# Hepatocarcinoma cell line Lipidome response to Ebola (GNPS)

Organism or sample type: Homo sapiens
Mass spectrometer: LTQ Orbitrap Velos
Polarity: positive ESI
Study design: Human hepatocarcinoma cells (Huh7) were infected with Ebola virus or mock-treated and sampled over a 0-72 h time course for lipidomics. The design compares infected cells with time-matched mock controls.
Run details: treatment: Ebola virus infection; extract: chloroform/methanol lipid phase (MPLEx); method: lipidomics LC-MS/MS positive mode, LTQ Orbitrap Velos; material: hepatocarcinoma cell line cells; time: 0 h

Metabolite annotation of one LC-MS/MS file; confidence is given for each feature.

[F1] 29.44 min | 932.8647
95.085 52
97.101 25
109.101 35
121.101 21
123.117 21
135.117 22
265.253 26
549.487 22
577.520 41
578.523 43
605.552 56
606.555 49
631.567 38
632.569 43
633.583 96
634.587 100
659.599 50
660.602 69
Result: Level 3: TG 56:2 | C59H110O6 | [M+NH4]+.
Fragment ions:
- 659.599 = C43H79O4+
- 633.583 = C41H77O4+
- 631.567 = C41H75O4+
- 605.552 = C39H73O4+
- 577.520 = C37H69O4+
- 549.487 = C35H65O4+
- 265.253 = C18H33O+
- 135.117 = C10H15+
- 123.117 = C9H15+
- 121.101 = C9H13+
- 109.101 = C8H13+
- 97.101 = C7H13+
- 95.085 = C7H11+

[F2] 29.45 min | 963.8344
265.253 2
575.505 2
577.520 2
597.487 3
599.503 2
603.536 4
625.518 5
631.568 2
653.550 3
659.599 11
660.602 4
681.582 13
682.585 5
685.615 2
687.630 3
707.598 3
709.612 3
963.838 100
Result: Tentative composition C61H112NaO6+.
Fragment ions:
- 963.838 = C61H112NaO6+ (precursor)
- 707.598 = C45H80NaO4+
- 687.630 = C45H83O4+
- 685.615 = C45H81O4+
- 659.599 = C43H79O4+
- 631.568 = C41H75O4+
- 603.536 = C39H71O4+
- 577.520 = C37H69O4+
- 575.505 = C37H67O4+
- 265.253 = C18H33O+

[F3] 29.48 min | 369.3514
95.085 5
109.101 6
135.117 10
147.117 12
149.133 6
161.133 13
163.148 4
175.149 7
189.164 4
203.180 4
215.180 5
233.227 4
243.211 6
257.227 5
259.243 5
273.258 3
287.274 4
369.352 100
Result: Ion formula C27H45+; adduct and structure open. Confidence 1.00.
Fragment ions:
- 369.352 = C27H45+ (precursor)
- 287.274 = C21H35+ (C6H10 lost)
- 273.258 = C20H33+ (C7H12 lost)
- 259.243 = C19H31+ (C8H14 lost)
- 257.227 = C19H29+ (C8H16 lost)
- 243.211 = C18H27+ (C9H18 lost)
- 233.227 = C17H29+ (C10H16 lost)
- 215.180 = C16H23+ (C11H22 lost)
- 203.180 = C15H23+ (C12H22 lost)
- 189.164 = C14H21+ (C13H24 lost)
- 175.149 = C13H19+ (C14H26 lost)
- 163.148 = C12H19+
- 161.133 = C12H17+
- 149.133 = C11H17+
- 147.117 = C11H15+
- 135.117 = C10H15+
- 109.101 = C8H13+
- 95.085 = C7H11+

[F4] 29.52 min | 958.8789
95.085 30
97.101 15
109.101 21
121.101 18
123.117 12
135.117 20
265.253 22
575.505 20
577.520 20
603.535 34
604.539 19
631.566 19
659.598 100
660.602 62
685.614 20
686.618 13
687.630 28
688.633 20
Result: triacylglycerol; TG 58:3; C61H112O6; [M+NH4]+.
Fragment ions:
- 687.630 = C45H83O4+
- 685.614 = C45H81O4+
- 659.598 = C43H79O4+
- 631.566 = C41H75O4+
- 603.535 = C39H71O4+
- 577.520 = C37H69O4+
- 575.505 = C37H67O4+
- 265.253 = C18H33O+
- 135.117 = C10H15+
- 123.117 = C9H15+
- 121.101 = C9H13+
- 109.101 = C8H13+
- 97.101 = C7H13+
- 95.085 = C7H11+

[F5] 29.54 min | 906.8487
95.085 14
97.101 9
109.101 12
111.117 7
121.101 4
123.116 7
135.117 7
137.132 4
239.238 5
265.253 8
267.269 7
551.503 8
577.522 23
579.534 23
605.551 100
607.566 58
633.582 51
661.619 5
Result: Lipid: TG 54:1 (C57H108O6, [M+NH4]+).
Fragment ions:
- 633.582 = C41H77O4+
- 607.566 = C39H75O4+
- 605.551 = C39H73O4+
- 579.534 = C37H71O4+
- 577.522 = C37H69O4+
- 551.503 = C35H67O4+
- 267.269 = C18H35O+
- 265.253 = C18H33O+
- 239.238 = C16H31O+
- 137.132 = C10H17+
- 135.117 = C10H15+
- 123.116 = C9H15+
- 121.101 = C9H13+
- 111.117 = C8H15+
- 109.101 = C8H13+
- 97.101 = C7H13+
- 95.085 = C7H11+

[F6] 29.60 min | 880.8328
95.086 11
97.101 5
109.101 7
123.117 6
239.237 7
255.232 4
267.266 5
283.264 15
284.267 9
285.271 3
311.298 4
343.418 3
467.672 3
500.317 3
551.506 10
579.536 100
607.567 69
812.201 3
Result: Level 3: TG 52:0 | C55H106O6 | [M+NH4]+. Sum composition; the individual chains are not resolved.
Fragment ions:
- 607.567 = C39H75O4+
- 579.536 = C37H71O4+
- 283.264 = C18H35O2+
- 255.232 = C16H31O2+
- 239.237 = C16H31O+
- 123.117 = C9H15+
- 109.101 = C8H13+
- 97.101 = C7H13+
- 95.086 = C7H11+

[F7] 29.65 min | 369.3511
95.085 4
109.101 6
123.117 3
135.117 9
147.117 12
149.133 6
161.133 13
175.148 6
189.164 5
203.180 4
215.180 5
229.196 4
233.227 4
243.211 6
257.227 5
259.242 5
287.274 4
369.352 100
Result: Ion formula C27H45+; adduct and structure open. Class: Steroids and steroid derivatives. Confidence 1.00.
Fragment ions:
- 369.352 = C27H45+ (precursor)
- 287.274 = C21H35+ (C6H10 lost)
- 259.242 = C19H31+ (C8H14 lost)
- 257.227 = C19H29+ (C8H16 lost)
- 243.211 = C18H27+ (C9H18 lost)
- 233.227 = C17H29+ (C10H16 lost)
- 229.196 = C17H25+ (C10H20 lost)
- 215.180 = C16H23+ (C11H22 lost)
- 203.180 = C15H23+ (C12H22 lost)
- 189.164 = C14H21+ (C13H24 lost)
- 175.148 = C13H19+ (C14H26 lost)
- 161.133 = C12H17+
- 149.133 = C11H17+
- 147.117 = C11H15+
- 135.117 = C10H15+
- 123.117 = C9H15+
- 109.101 = C8H13+
- 95.085 = C7H11+

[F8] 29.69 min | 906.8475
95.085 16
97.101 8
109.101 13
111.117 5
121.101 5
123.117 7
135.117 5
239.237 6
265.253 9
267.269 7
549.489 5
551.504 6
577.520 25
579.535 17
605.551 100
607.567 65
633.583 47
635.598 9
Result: Lipid: TG 54:1 (C57H108O6, [M+NH4]+).
Fragment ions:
- 635.598 = C41H79O4+
- 633.583 = C41H77O4+
- 607.567 = C39H75O4+
- 605.551 = C39H73O4+
- 579.535 = C37H71O4+
- 577.520 = C37H69O4+
- 551.504 = C35H67O4+
- 549.489 = C35H65O4+
- 267.269 = C18H35O+
- 265.253 = C18H33O+
- 239.237 = C16H31O+
- 135.117 = C10H15+
- 123.117 = C9H15+
- 121.101 = C9H13+
- 111.117 = C8H15+
- 109.101 = C8H13+
- 97.101 = C7H13+
- 95.085 = C7H11+

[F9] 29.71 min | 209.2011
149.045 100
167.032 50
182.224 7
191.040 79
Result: Unknown.

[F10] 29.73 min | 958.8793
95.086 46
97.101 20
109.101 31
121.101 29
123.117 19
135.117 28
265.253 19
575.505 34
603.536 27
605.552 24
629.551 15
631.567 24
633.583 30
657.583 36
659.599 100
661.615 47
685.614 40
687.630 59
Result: Lipid: TG 58:3 (C61H112O6, [M+NH4]+).
Fragment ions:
- 687.630 = C45H83O4+
- 685.614 = C45H81O4+
- 661.615 = C43H81O4+
- 659.599 = C43H79O4+
- 657.583 = C43H77O4+
- 633.583 = C41H77O4+
- 631.567 = C41H75O4+
- 629.551 = C41H73O4+
- 605.552 = C39H73O4+
- 603.536 = C39H71O4+
- 575.505 = C37H67O4+
- 265.253 = C18H33O+
- 135.117 = C10H15+
- 123.117 = C9H15+
- 121.101 = C9H13+
- 109.101 = C8H13+
- 97.101 = C7H13+
- 95.086 = C7H11+

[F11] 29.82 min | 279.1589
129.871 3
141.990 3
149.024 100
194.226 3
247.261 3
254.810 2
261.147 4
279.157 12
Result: Ion C16H23O4+, likely [M+H]+ of C16H22O4; structure open. Class: Benzene and substituted derivatives. Confidence 0.93.
Chance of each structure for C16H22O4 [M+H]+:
- Dibutyl phthalate, CCCCOC(=O)c1ccccc1C(=O)OCCCC, p=29%
- Diisobutyl phthalate, CC(C)COC(=O)c1ccccc1C(=O)OCC(C)C, p=8%
- Octyl hydrogen phthalate, CCCCCCCCOC(=O)c1ccccc1C(=O)O, p=7%
- MEHP, CCCCC(CC)COC(=O)c1ccccc1C(=O)O, p=6%
- not listed, p=50%
Fragment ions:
- 279.157 = C16H23O4+ (precursor)
- 149.024 = C8H5O3+ (C8H18O lost)

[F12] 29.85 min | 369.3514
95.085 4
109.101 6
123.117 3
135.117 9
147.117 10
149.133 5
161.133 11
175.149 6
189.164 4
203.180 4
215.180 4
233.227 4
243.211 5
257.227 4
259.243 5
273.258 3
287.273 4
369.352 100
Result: Ion formula C27H45+; adduct and structure open. Class: Steroids and steroid derivatives. Confidence 1.00.
Fragment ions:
- 369.352 = C27H45+ (precursor)
- 287.273 = C21H35+ (C6H10 lost)
- 273.258 = C20H33+ (C7H12 lost)
- 259.243 = C19H31+ (C8H14 lost)
- 257.227 = C19H29+ (C8H16 lost)
- 243.211 = C18H27+ (C9H18 lost)
- 233.227 = C17H29+ (C10H16 lost)
- 215.180 = C16H23+ (C11H22 lost)
- 203.180 = C15H23+ (C12H22 lost)
- 189.164 = C14H21+ (C13H24 lost)
- 175.149 = C13H19+ (C14H26 lost)
- 161.133 = C12H17+
- 149.133 = C11H17+
- 147.117 = C11H15+
- 135.117 = C10H15+
- 123.117 = C9H15+
- 109.101 = C8H13+
- 95.085 = C7H11+

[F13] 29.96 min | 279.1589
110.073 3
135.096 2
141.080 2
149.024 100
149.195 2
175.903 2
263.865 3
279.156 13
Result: Ion C16H23O4+, likely [M+H]+ of C16H22O4; structure open. Confidence 0.95.
Chance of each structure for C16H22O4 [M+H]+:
- Dibutyl phthalate, CCCCOC(=O)c1ccccc1C(=O)OCCCC, p=29%
- Diisobutyl phthalate, CC(C)COC(=O)c1ccccc1C(=O)OCC(C)C, p=7%
- Octyl hydrogen phthalate, CCCCCCCCOC(=O)c1ccccc1C(=O)O, p=7%
- not listed, p=57%
Fragment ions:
- 279.156 = C16H23O4+ (precursor)
- 149.024 = C8H5O3+ (C8H18O lost)

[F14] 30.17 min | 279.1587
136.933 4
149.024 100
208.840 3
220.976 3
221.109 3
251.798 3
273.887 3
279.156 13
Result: Ion C16H23O4+, likely [M+H]+ of C16H22O4; structure open. Confidence 0.95.
Chance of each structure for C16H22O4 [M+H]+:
- Dibutyl phthalate, CCCCOC(=O)c1ccccc1C(=O)OCCCC, p=29%
- Diisobutyl phthalate, CC(C)COC(=O)c1ccccc1C(=O)OCC(C)C, p=7%
- Octyl hydrogen phthalate, CCCCCCCCOC(=O)c1ccccc1C(=O)O, p=7%
- not listed, p=57%
Fragment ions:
- 149.024 = C8H5O3+ (C8H18O lost)

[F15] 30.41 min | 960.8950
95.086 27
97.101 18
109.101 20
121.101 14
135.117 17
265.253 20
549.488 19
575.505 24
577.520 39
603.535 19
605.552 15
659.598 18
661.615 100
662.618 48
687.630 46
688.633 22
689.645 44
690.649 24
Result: triacylglycerol; TG 58:2; C61H114O6; [M+NH4]+.
Fragment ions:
- 689.645 = C45H85O4+
- 687.630 = C45H83O4+
- 661.615 = C43H81O4+
- 659.598 = C43H79O4+
- 605.552 = C39H73O4+
- 603.535 = C39H71O4+
- 577.520 = C37H69O4+
- 575.505 = C37H67O4+
- 549.488 = C35H65O4+
- 265.253 = C18H33O+
- 135.117 = C10H15+
- 121.101 = C9H13+
- 109.101 = C8H13+
- 97.101 = C7H13+
- 95.086 = C7H11+

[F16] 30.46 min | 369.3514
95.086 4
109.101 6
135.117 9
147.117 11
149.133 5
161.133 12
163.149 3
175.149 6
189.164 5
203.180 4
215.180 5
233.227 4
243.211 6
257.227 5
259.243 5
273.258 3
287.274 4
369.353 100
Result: Ion formula C27H45+; adduct and structure open. Confidence 1.00.
Fragment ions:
- 369.353 = C27H45+ (precursor)
- 287.274 = C21H35+ (C6H10 lost)
- 273.258 = C20H33+ (C7H12 lost)
- 259.243 = C19H31+ (C8H14 lost)
- 257.227 = C19H29+ (C8H16 lost)
- 243.211 = C18H27+ (C9H18 lost)
- 233.227 = C17H29+ (C10H16 lost)
- 215.180 = C16H23+ (C11H22 lost)
- 203.180 = C15H23+ (C12H22 lost)
- 189.164 = C14H21+ (C13H24 lost)
- 175.149 = C13H19+ (C14H26 lost)
- 163.149 = C12H19+
- 161.133 = C12H17+
- 149.133 = C11H17+
- 147.117 = C11H15+
- 135.117 = C10H15+
- 109.101 = C8H13+
- 95.086 = C7H11+

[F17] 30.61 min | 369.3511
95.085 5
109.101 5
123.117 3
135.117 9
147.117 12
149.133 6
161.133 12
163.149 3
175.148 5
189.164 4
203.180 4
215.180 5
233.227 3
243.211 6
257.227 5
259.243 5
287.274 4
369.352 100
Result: Ion formula C27H45+; adduct and structure open. Class: Steroids and steroid derivatives. Confidence 1.00.
Fragment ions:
- 369.352 = C27H45+ (precursor)
- 287.274 = C21H35+ (C6H10 lost)
- 259.243 = C19H31+ (C8H14 lost)
- 257.227 = C19H29+ (C8H16 lost)
- 243.211 = C18H27+ (C9H18 lost)
- 233.227 = C17H29+ (C10H16 lost)
- 215.180 = C16H23+ (C11H22 lost)
- 203.180 = C15H23+ (C12H22 lost)
- 189.164 = C14H21+ (C13H24 lost)
- 175.148 = C13H19+ (C14H26 lost)
- 163.149 = C12H19+
- 161.133 = C12H17+
- 149.133 = C11H17+
- 147.117 = C11H15+
- 135.117 = C10H15+
- 123.117 = C9H15+
- 109.101 = C8H13+
- 95.085 = C7H11+

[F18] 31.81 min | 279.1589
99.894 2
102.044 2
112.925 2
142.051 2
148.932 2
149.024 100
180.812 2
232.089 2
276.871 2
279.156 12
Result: Ion C16H23O4+, likely [M+H]+ of C16H22O4; structure open. Confidence 0.95.
Chance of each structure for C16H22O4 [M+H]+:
- Diisobutyl phthalate, CC(C)COC(=O)c1ccccc1C(=O)OCC(C)C, p=29%
- Dibutyl phthalate, CCCCOC(=O)c1ccccc1C(=O)OCCCC, p=8%
- Octyl hydrogen phthalate, CCCCCCCCOC(=O)c1ccccc1C(=O)O, p=7%
- MEHP, CCCCC(CC)COC(=O)c1ccccc1C(=O)O, p=6%
- 2-Methyl butyl propyl phthalate, CCCOC(=O)c1ccccc1C(=O)OCC(C)CC, p=3%
- not listed, p=47%
Fragment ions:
- 279.156 = C16H23O4+ (precursor)
- 149.024 = C8H5O3+ (C8H18O lost)
